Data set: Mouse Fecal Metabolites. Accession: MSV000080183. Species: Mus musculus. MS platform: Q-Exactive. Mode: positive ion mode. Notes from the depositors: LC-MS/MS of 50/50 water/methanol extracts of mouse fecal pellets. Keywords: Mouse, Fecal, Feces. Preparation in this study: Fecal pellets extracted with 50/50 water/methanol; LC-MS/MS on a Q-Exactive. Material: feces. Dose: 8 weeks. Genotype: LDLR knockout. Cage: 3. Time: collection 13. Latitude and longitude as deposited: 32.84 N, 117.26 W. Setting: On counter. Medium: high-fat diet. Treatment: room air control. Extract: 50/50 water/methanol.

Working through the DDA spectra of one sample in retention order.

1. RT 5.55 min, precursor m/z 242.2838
ms2 = [(57.0703, 43, "C4H9+"), (58.0736, 2), (69.0702, 2, "C5H9+"), (71.0858, 35, "C5H11+"), (72.0892, 2), (81.0699, 3), (83.0862, 1), (85.1012, 20, "C6H13+"), (86.1046, 2), (88.0756, 2), (91.0551, 1), (95.0854, 2), (102.0923, 1), (109.1024, 2), (135.1183, 1), (147.1185, 2), (149.1341, 1), (159.1188, 2), (161.1345, 1), (173.1349, 1), (187.1510, 2), (242.2839, 100, "C16H36N+ precursor")]
Assignment: The ion is C16H36N+. Likely class: Organonitrogen compounds.

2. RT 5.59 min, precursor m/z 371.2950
ms2 = [(81.0699, 10, "C6H9+"), (85.0284, 4), (93.0698, 4), (95.0854, 9, "C7H11+"), (105.0698, 3), (107.0855, 6, "C8H11+"), (109.1012, 7, "C8H13+"), (119.0855, 4), (121.1012, 6, "C9H13+"), (123.1168, 4), (133.1012, 4, "C10H13+"), (135.1169, 7, "C10H15+"), (145.1012, 3), (147.1168, 6, "C11H15+"), (149.0961, 100, "C10H13O+"), (149.1321, 5, "C11H17+"), (159.1167, 5, "C12H15+"), (161.1323, 6, "C12H17+"), (175.1481, 4, "C13H19+"), (215.1794, 4), (355.2627, 12, "C24H35O2+ loss of CH4"), (371.2946, 13, "C25H39O2+ precursor")]
Assignment: C25H39O2+; most likely C25H42O4 as [M+H-2H2O]+. No structure assigned. Likely class: Steroids and steroid derivatives.

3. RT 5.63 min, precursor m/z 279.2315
ms2 = [(55.0547, 17, "C4H7+"), (57.0703, 31, "C4H9+"), (67.0545, 56, "C5H7+"), (69.0702, 50, "C5H9+"), (71.0858, 21, "C5H11+"), (81.0700, 100, "C6H9+"), (83.0856, 45, "C6H11+"), (93.0699, 25, "C7H9+"), (95.0855, 85, "C7H11+"), (97.1012, 38, "C7H13+"), (107.0855, 26, "C8H11+"), (109.1012, 50, "C8H13+"), (111.1168, 17, "C8H15+"), (121.1013, 33, "C9H13+"), (123.1168, 27, "C9H15+"), (133.1014, 21, "C10H13+"), (135.1170, 26, "C10H15+"), (147.1169, 15, "C11H15+"), (149.1325, 16, "C11H17+"), (161.1325, 14, "C12H17+"), (245.2261, 25), (263.2364, 19)]
Assignment: The ion is C18H31O2+. Likely class: Fatty Acyls.
